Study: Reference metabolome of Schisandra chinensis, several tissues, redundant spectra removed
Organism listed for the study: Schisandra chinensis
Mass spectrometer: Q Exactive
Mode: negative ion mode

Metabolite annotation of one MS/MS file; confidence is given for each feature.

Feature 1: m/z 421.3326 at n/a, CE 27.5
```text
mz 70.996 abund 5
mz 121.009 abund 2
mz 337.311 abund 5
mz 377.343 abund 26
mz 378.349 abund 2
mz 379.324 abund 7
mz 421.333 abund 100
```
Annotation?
C26H45O4-; most likely C26H46O4 as [M-H]-. No structure assigned.
Peak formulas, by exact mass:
- 337.311 = C22H41O2- (loss of C4H4O2)
- 377.343 = C25H45O2- (loss of CO2)
- 421.333 = C26H45O4- precursor

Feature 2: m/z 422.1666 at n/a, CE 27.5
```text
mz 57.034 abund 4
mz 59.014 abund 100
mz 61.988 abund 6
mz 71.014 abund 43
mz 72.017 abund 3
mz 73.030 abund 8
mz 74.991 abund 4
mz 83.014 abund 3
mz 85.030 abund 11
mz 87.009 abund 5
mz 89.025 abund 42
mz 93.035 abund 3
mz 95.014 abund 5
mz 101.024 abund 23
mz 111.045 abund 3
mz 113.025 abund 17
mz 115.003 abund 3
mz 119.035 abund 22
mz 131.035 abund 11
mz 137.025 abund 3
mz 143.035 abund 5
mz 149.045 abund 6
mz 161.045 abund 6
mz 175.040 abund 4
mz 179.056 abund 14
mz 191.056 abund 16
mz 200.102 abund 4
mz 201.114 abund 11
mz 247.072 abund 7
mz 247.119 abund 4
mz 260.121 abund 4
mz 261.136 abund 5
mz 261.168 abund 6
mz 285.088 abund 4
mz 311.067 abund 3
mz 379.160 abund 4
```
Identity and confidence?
Ion formula probably C17H28NO11-.
Peak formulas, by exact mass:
- 57.034 = C3H5O-
- 59.014 = C2H3O2-
- 71.014 = C3H3O2-
- 73.030 = C3H5O2-
- 85.030 = C4H5O2-
- 87.009 = C3H3O3-
- 89.025 = C3H5O3-
- 95.014 = C5H3O2-
- 101.024 = C4H5O3-
- 113.025 = C5H5O3-
- 119.035 = C4H7O4-
- 131.035 = C5H7O4-
- 143.035 = C6H7O4-
- 149.045 = C5H9O5-
- 161.045 = C6H9O5-
- 175.040 = C10H7O3-
- 179.056 = C6H11O6-
- 191.056 = C7H11O6-
- 201.114 = C10H17O4-
- 247.119 = C11H19O6-
- 261.136 = C12H21O6-

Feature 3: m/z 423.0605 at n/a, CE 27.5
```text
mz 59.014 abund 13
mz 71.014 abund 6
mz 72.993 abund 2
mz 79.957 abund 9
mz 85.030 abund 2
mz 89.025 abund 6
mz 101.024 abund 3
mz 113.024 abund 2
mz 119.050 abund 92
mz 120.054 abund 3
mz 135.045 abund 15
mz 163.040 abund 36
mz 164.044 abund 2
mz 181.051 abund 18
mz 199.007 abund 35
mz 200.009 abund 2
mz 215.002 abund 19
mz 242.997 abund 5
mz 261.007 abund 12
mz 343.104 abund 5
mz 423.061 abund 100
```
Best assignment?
C15H19O12S-; most likely C15H20O12S as [M-H]-. No structure assigned.
Peak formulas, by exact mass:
- 59.014 = C2H3O2-
- 71.014 = C3H3O2-
- 89.025 = C3H5O3-
- 119.050 = C8H7O-
- 135.045 = C8H7O2-
- 163.040 = C9H7O3-
- 181.051 = C9H9O4-
- 199.007 = C8H7O4S-
- 215.002 = C8H7O5S-
- 242.997 = C9H7O6S-
- 261.007 = C9H9O7S-
- 343.104 = C15H19O9- (loss of SO3)
- 423.061 = C15H19O12S- precursor
Structure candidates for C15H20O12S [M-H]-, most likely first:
- O=C(O)C(Cc1ccc(OS(=O)(=O)O)cc1)OC1OC(CO)C(O)C(O)C1O (in silico) (10%)
- O=C(OC1OC(CO)C(O)C(O)C1O)C(O)Cc1ccc(OS(=O)(=O)O)cc1 (in silico) (6%)
- none of these (84%)

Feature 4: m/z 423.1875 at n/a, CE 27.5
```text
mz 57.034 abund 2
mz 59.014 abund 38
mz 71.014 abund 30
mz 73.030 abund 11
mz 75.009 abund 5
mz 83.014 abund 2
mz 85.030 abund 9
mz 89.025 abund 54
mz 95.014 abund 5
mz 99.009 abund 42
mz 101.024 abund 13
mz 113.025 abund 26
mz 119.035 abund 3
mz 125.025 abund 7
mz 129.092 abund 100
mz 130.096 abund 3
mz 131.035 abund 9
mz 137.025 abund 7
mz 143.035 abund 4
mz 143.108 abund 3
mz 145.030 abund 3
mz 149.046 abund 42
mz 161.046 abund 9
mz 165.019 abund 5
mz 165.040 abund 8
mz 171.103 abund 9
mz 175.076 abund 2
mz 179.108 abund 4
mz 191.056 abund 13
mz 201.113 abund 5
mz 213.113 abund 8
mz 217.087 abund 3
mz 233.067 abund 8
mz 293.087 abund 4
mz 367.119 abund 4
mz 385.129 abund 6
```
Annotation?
C18H31O11-; most likely C18H32O11 as [M-H]-. No structure assigned. Class: Fatty Acyls.
Peak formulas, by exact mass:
- 59.014 = C2H3O2-
- 71.014 = C3H3O2-
- 73.030 = C3H5O2-
- 75.009 = C2H3O3-
- 85.030 = C4H5O2-
- 89.025 = C3H5O3-
- 95.014 = C5H3O2-
- 99.009 = C4H3O3-
- 101.024 = C4H5O3-
- 113.025 = C5H5O3-
- 125.025 = C6H5O3-
- 129.092 = C7H13O2-
- 131.035 = C5H7O4-
- 137.025 = C7H5O3-
- 149.046 = C5H9O5-
- 161.046 = C6H9O5-
- 165.019 = C8H5O4-
- 165.040 = C5H9O6-
- 171.103 = C9H15O3-
- 191.056 = C7H11O6-
- 201.113 = C10H17O4-
- 213.113 = C11H17O4-
- 233.067 = C9H13O7-
Structure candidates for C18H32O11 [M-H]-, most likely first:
- CCCCCCC(=O)OC1OC(COC2OCC(O)(CO)C2O)C(O)C(O)C1O (in silico) (9%)
- CC(=CCOC1OC(COC2OCC(O)(CO)C2O)C(O)C(O)C1O)C(C)(C)O (3%)
- none of these (88%)

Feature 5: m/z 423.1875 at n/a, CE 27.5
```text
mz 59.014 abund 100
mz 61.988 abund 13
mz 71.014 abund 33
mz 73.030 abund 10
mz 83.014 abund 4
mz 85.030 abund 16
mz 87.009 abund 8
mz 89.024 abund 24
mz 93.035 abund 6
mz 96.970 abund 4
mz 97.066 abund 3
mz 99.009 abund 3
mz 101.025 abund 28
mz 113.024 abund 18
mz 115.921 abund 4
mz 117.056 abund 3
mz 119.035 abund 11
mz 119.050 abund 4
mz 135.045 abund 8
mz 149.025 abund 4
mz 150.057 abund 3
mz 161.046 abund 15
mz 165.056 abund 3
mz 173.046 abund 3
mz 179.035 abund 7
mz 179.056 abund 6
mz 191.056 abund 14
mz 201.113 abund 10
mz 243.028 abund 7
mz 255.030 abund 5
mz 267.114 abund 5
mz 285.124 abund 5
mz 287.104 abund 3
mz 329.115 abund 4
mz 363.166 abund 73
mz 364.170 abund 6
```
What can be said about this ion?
Ion formula C18H31O11-; adduct and structure open.
Peak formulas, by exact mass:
- 59.014 = C2H3O2-
- 71.014 = C3H3O2-
- 73.030 = C3H5O2-
- 85.030 = C4H5O2-
- 87.009 = C3H3O3-
- 89.024 = C3H5O3-
- 93.035 = C6H5O-
- 101.025 = C4H5O3-
- 113.024 = C5H5O3-
- 119.035 = C4H7O4-
- 135.045 = C8H7O2-
- 149.025 = C8H5O3-
- 161.046 = C6H9O5-
- 179.035 = C9H7O4-
- 179.056 = C6H11O6-
- 191.056 = C7H11O6-
- 201.113 = C10H17O4-
- 363.166 = C16H27O9- (loss of C2H4O2)

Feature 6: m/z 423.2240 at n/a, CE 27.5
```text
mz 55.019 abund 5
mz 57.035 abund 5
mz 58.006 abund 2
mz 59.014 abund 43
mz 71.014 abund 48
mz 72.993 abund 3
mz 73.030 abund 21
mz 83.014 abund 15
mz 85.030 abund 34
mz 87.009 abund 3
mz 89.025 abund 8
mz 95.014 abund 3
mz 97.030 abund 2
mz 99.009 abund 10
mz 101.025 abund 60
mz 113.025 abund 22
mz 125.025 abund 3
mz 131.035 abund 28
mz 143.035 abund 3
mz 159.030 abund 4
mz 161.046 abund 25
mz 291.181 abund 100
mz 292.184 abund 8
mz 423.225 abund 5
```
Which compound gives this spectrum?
Ion formula C19H35O10-; adduct and structure open. Class: Fatty Acyls.
Peak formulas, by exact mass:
- 55.019 = C3H3O-
- 57.035 = C3H5O-
- 59.014 = C2H3O2-
- 71.014 = C3H3O2-
- 73.030 = C3H5O2-
- 83.014 = C4H3O2-
- 85.030 = C4H5O2-
- 89.025 = C3H5O3-
- 99.009 = C4H3O3-
- 101.025 = C4H5O3-
- 113.025 = C5H5O3-
- 131.035 = C5H7O4-
- 159.030 = C6H7O5-
- 161.046 = C6H9O5-
- 291.181 = C14H27O6-
- 423.225 = C19H35O10- precursor

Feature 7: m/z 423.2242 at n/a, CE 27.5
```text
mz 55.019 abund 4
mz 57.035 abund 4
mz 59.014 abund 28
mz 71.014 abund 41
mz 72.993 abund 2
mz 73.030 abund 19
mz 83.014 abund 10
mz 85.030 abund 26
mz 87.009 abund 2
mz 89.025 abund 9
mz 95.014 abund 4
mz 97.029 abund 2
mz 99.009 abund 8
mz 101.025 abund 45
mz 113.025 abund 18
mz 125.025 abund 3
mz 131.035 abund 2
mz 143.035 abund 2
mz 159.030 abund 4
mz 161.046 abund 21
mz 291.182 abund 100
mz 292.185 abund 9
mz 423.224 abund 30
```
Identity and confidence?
Ion formula C19H35O10-; adduct and structure open. Class: Fatty Acyls.
Peak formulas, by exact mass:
- 55.019 = C3H3O-
- 59.014 = C2H3O2-
- 71.014 = C3H3O2-
- 73.030 = C3H5O2-
- 83.014 = C4H3O2-
- 85.030 = C4H5O2-
- 89.025 = C3H5O3-
- 99.009 = C4H3O3-
- 101.025 = C4H5O3-
- 113.025 = C5H5O3-
- 159.030 = C6H7O5-
- 161.046 = C6H9O5-
- 291.182 = C14H27O6-
- 423.224 = C19H35O10- precursor

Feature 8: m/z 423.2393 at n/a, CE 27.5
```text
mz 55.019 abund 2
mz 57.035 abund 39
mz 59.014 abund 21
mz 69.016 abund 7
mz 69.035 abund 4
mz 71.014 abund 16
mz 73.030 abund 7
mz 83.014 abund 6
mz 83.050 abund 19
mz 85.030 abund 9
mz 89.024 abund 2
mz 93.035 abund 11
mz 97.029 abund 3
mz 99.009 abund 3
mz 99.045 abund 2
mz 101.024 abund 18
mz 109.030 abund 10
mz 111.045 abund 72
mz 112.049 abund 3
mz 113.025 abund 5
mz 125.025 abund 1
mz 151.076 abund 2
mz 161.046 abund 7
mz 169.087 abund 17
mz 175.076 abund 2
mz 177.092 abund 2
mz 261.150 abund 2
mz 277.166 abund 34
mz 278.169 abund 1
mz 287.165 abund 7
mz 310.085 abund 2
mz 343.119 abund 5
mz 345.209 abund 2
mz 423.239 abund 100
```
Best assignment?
Ion formula probably C23H35O7-.
Peak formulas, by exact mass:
- 57.035 = C3H5O-
- 59.014 = C2H3O2-
- 69.035 = C4H5O-
- 71.014 = C3H3O2-
- 73.030 = C3H5O2-
- 83.014 = C4H3O2-
- 83.050 = C5H7O-
- 85.030 = C4H5O2-
- 93.035 = C6H5O-
- 97.029 = C5H5O2-
- 99.009 = C4H3O3-
- 101.024 = C4H5O3-
- 109.030 = C6H5O2-
- 111.045 = C6H7O2-
- 113.025 = C5H5O3-
- 161.046 = C6H9O5-
- 169.087 = C9H13O3-
- 277.166 = C13H25O6-
- 287.165 = C18H23O3-
- 423.239 = C23H35O7- precursor

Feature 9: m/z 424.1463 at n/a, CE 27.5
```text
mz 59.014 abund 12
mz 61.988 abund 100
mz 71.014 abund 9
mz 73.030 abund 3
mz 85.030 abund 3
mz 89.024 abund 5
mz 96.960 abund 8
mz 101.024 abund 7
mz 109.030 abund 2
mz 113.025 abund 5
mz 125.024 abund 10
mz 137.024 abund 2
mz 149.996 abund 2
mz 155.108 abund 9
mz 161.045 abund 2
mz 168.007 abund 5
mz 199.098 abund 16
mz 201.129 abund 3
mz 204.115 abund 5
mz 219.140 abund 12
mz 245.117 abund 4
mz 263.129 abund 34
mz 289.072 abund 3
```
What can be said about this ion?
Formula only (level 4): ion C16H26NO12-; adduct uncertain.
Peak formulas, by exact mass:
- 59.014 = C2H3O2-
- 71.014 = C3H3O2-
- 89.024 = C3H5O3-
- 101.024 = C4H5O3-
- 113.025 = C5H5O3-
- 125.024 = C6H5O3-
- 155.108 = C9H15O2-
- 199.098 = C10H15O4-
- 219.140 = C14H19O2-
- 263.129 = C15H19O4-

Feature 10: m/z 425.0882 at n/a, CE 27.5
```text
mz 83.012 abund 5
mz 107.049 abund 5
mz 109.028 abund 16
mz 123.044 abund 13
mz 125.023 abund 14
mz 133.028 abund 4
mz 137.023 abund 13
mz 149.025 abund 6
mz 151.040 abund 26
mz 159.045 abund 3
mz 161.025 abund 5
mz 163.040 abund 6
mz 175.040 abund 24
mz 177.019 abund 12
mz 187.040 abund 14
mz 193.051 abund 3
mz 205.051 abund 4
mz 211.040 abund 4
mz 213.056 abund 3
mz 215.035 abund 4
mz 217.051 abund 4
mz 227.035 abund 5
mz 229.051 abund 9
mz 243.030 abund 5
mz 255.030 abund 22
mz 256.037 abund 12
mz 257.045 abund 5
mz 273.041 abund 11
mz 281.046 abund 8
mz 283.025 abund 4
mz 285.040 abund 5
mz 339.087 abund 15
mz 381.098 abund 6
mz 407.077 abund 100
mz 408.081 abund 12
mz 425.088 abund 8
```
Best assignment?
C22H17O9-; most likely C22H18O9 as [M-H]-. No structure assigned.
Peak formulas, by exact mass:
- 149.025 = C8H5O3-
- 151.040 = C8H7O3-
- 161.025 = C9H5O3-
- 163.040 = C9H7O3-
- 175.040 = C10H7O3-
- 177.019 = C9H5O4-
- 187.040 = C11H7O3-
- 205.051 = C11H9O4-
- 211.040 = C13H7O3-
- 227.035 = C13H7O4-
- 229.051 = C13H9O4-
- 243.030 = C13H7O5-
- 256.037 = C14H8O5-•
- 257.045 = C14H9O5-
- 273.041 = C14H9O6-
- 281.046 = C16H9O5-
- 285.040 = C15H9O6-
- 339.087 = C19H15O6- (loss of C3H2O3)
- 381.098 = C21H17O7- (loss of CO2)
- 407.077 = C22H15O8- (loss of H2O)
- 425.088 = C22H17O9- precursor

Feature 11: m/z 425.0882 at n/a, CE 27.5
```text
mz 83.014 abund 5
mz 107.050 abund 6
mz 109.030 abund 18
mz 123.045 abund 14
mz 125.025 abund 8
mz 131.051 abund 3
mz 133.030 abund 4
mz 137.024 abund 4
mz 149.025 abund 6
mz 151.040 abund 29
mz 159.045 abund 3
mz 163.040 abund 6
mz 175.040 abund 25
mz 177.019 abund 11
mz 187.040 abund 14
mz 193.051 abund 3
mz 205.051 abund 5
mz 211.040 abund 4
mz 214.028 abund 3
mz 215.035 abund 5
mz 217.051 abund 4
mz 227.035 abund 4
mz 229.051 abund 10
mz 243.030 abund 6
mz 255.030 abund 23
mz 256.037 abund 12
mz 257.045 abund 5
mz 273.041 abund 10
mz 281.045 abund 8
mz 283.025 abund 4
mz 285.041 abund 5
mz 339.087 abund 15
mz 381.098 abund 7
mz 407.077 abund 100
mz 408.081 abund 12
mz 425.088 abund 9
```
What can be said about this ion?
C22H17O9-; most likely C22H18O9 as [M-H]-. No structure assigned.
Peak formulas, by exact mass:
- 83.014 = C4H3O2-
- 107.050 = C7H7O-
- 109.030 = C6H5O2-
- 123.045 = C7H7O2-
- 125.025 = C6H5O3-
- 133.030 = C8H5O2-
- 149.025 = C8H5O3-
- 151.040 = C8H7O3-
- 163.040 = C9H7O3-
- 175.040 = C10H7O3-
- 177.019 = C9H5O4-
- 187.040 = C11H7O3-
- 205.051 = C11H9O4-
- 211.040 = C13H7O3-
- 215.035 = C12H7O4-
- 217.051 = C12H9O4-
- 227.035 = C13H7O4-
- 229.051 = C13H9O4-
- 243.030 = C13H7O5-
- 257.045 = C14H9O5-
- 273.041 = C14H9O6-
- 281.045 = C16H9O5-
- 285.041 = C15H9O6-
- 339.087 = C19H15O6- (loss of C3H2O3)
- 381.098 = C21H17O7- (loss of CO2)
- 407.077 = C22H15O8- (loss of H2O)
- 425.088 = C22H17O9- precursor

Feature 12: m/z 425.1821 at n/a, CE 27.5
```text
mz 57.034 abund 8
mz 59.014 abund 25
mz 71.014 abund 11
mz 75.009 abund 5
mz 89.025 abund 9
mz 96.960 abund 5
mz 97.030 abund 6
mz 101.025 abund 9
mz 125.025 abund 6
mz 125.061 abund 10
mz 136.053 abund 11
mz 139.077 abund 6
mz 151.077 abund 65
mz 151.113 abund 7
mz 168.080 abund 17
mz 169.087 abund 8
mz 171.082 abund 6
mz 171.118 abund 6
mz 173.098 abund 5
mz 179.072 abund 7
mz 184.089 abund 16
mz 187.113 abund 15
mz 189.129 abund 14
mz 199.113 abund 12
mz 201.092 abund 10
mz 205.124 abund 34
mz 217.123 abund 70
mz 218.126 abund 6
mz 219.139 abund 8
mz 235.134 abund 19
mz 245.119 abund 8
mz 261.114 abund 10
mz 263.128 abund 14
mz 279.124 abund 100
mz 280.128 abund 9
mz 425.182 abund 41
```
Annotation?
C21H29O9-; most likely C21H30O9 as [M-H]-. No structure assigned. Class: Prenol lipids.
Peak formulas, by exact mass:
- 57.034 = C3H5O-
- 59.014 = C2H3O2-
- 71.014 = C3H3O2-
- 75.009 = C2H3O3-
- 89.025 = C3H5O3-
- 97.030 = C5H5O2-
- 101.025 = C4H5O3-
- 125.025 = C6H5O3-
- 125.061 = C7H9O2-
- 136.053 = C8H8O2-•
- 139.077 = C8H11O2-
- 151.077 = C9H11O2-
- 151.113 = C10H15O-
- 168.080 = C9H12O3-•
- 169.087 = C9H13O3-
- 171.082 = C12H11O-
- 171.118 = C13H15-
- 173.098 = C12H13O-
- 179.072 = C10H11O3-
- 184.089 = C13H12O-•
- 187.113 = C13H15O-
- 189.129 = C13H17O-
- 199.113 = C14H15O-
- 201.092 = C13H13O2-
- 205.124 = C13H17O2-
- 217.123 = C14H17O2-
- 219.139 = C14H19O2-
- 235.134 = C14H19O3-
- 245.119 = C15H17O3-
- 261.114 = C15H17O4-
- 263.128 = C15H19O4-
- 279.124 = C15H19O5-
- 425.182 = C21H29O9- precursor

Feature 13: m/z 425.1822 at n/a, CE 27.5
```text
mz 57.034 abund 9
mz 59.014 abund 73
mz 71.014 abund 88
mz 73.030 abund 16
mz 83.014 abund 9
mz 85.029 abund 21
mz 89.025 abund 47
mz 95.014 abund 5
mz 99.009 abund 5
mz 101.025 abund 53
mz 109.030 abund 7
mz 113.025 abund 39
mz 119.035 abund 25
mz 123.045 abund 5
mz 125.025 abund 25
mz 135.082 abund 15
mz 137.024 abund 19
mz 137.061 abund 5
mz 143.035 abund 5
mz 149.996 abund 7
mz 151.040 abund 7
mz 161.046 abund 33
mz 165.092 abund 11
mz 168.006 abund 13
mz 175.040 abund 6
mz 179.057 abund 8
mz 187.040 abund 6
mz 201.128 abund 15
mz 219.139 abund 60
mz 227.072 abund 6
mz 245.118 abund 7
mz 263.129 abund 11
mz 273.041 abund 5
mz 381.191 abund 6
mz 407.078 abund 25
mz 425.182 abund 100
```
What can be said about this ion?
C21H29O9-; most likely C21H30O9 as [M-H]-. No structure assigned.
Peak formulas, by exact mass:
- 57.034 = C3H5O-
- 59.014 = C2H3O2-
- 71.014 = C3H3O2-
- 73.030 = C3H5O2-
- 83.014 = C4H3O2-
- 85.029 = C4H5O2-
- 89.025 = C3H5O3-
- 95.014 = C5H3O2-
- 99.009 = C4H3O3-
- 101.025 = C4H5O3-
- 109.030 = C6H5O2-
- 113.025 = C5H5O3-
- 119.035 = C4H7O4-
- 123.045 = C7H7O2-
- 125.025 = C6H5O3-
- 135.082 = C9H11O-
- 137.024 = C7H5O3-
- 137.061 = C8H9O2-
- 143.035 = C6H7O4-
- 151.040 = C8H7O3-
- 161.046 = C6H9O5-
- 165.092 = C10H13O2-
- 168.006 = C7H4O5-•
- 175.040 = C10H7O3-
- 179.057 = C6H11O6-
- 187.040 = C11H7O3-
- 201.128 = C14H17O-
- 219.139 = C14H19O2-
- 227.072 = C14H11O3-
- 245.118 = C15H17O3-
- 263.129 = C15H19O4-
- 425.182 = C21H29O9- precursor

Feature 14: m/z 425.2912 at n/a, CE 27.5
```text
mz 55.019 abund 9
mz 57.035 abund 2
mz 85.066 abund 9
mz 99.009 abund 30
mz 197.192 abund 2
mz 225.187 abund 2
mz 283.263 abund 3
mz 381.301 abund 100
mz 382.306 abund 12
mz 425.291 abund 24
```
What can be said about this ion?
Ion formula C24H41O6-; adduct and structure open.
Peak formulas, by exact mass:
- 55.019 = C3H3O-
- 85.066 = C5H9O-
- 99.009 = C4H3O3-
- 381.301 = C23H41O4- (loss of CO2)
- 425.291 = C24H41O6- precursor

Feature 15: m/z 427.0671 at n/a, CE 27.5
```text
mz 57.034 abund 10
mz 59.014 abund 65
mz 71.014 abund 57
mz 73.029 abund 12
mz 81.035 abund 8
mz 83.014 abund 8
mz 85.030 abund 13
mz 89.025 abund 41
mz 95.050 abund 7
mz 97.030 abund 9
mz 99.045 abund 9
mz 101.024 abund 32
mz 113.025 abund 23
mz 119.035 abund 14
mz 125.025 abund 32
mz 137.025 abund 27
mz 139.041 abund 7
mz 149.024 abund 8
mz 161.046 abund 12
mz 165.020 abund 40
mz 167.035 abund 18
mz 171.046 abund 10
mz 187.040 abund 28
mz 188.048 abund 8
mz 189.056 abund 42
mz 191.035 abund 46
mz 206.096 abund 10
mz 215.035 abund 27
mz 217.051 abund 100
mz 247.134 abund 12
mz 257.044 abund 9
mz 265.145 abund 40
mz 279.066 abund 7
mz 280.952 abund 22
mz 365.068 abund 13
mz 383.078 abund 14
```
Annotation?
Ion formula probably C21H15O10-.
Peak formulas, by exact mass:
- 57.034 = C3H5O-
- 59.014 = C2H3O2-
- 71.014 = C3H3O2-
- 73.029 = C3H5O2-
- 81.035 = C5H5O-
- 83.014 = C4H3O2-
- 85.030 = C4H5O2-
- 89.025 = C3H5O3-
- 95.050 = C6H7O-
- 97.030 = C5H5O2-
- 99.045 = C5H7O2-
- 101.024 = C4H5O3-
- 113.025 = C5H5O3-
- 125.025 = C6H5O3-
- 137.025 = C7H5O3-
- 139.041 = C7H7O3-
- 149.024 = C8H5O3-
- 165.020 = C8H5O4-
- 167.035 = C8H7O4-
- 171.046 = C11H7O2-
- 187.040 = C11H7O3-
- 189.056 = C11H9O3-
- 191.035 = C10H7O4-
- 215.035 = C12H7O4-
- 217.051 = C12H9O4-
- 279.066 = C17H11O4-
- 365.068 = C20H13O7- (loss of CH2O3)
- 383.078 = C20H15O8- (loss of CO2)
Structure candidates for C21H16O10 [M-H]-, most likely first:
- Theaflavic acid, O=C(O)c1cc(O)c(=O)c2c(O)c(O)cc(C3Oc4cc(O)cc(O)c4CC3O)c2c1 (18%)
- O=C1C=C(C2Oc3cc(O)cc(O)c3CC2O)C2c3cc(O)c(O)c(O)c3C(=O)C12O (3%)
- none of these (79%)

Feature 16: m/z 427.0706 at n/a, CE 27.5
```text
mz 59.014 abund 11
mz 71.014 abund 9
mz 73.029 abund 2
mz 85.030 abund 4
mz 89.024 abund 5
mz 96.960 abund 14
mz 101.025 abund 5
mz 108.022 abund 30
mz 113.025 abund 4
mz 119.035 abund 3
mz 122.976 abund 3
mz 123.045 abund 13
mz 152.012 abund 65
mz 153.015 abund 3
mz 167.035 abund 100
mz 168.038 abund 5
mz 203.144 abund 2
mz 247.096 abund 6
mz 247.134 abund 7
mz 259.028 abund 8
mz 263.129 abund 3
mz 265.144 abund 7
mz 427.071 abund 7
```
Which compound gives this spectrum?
C18H19O10S-; most likely C18H20O10S as [M-H]-. No structure assigned.
Peak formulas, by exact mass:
- 59.014 = C2H3O2-
- 71.014 = C3H3O2-
- 89.024 = C3H5O3-
- 96.960 = HO4S-
- 101.025 = C4H5O3-
- 108.022 = C6H4O2-•
- 123.045 = C7H7O2-
- 152.012 = C7H4O4-•
- 167.035 = C8H7O4-
- 247.134 = C15H19O3-
- 259.028 = C10H11O6S-
- 427.071 = C18H19O10S- precursor

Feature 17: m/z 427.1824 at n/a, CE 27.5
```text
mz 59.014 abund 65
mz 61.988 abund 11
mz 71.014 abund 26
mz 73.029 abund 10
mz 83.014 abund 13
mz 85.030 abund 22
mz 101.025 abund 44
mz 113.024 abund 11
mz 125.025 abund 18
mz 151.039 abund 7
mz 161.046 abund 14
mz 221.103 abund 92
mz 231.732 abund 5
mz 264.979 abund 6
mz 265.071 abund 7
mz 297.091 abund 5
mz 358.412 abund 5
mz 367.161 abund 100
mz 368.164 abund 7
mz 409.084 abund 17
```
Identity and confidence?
Ion formula C17H31O12-; adduct and structure open.
Peak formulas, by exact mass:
- 59.014 = C2H3O2-
- 71.014 = C3H3O2-
- 73.029 = C3H5O2-
- 83.014 = C4H3O2-
- 85.030 = C4H5O2-
- 101.025 = C4H5O3-
- 113.024 = C5H5O3-
- 125.025 = C6H5O3-
- 161.046 = C6H9O5-
- 221.103 = C9H17O6-
- 367.161 = C15H27O10- (loss of C2H4O2)

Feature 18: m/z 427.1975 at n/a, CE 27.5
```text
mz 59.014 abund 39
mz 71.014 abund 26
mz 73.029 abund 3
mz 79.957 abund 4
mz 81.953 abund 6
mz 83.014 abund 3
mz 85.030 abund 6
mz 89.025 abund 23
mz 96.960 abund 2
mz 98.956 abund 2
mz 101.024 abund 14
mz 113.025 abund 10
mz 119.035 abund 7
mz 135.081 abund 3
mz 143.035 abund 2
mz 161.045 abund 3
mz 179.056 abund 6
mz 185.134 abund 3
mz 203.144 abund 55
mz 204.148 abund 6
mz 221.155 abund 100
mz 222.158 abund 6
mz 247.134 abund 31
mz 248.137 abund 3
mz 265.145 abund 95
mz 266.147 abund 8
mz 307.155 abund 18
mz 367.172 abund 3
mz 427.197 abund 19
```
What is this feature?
C21H31O9-; most likely C21H32O9 as [M-H]-. No structure assigned.
Peak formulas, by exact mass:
- 59.014 = C2H3O2-
- 71.014 = C3H3O2-
- 85.030 = C4H5O2-
- 89.025 = C3H5O3-
- 101.024 = C4H5O3-
- 113.025 = C5H5O3-
- 119.035 = C4H7O4-
- 179.056 = C6H11O6-
- 203.144 = C14H19O-
- 221.155 = C14H21O2-
- 247.134 = C15H19O3-
- 265.145 = C15H21O4-
- 307.155 = C17H23O5-
- 427.197 = C21H31O9- precursor
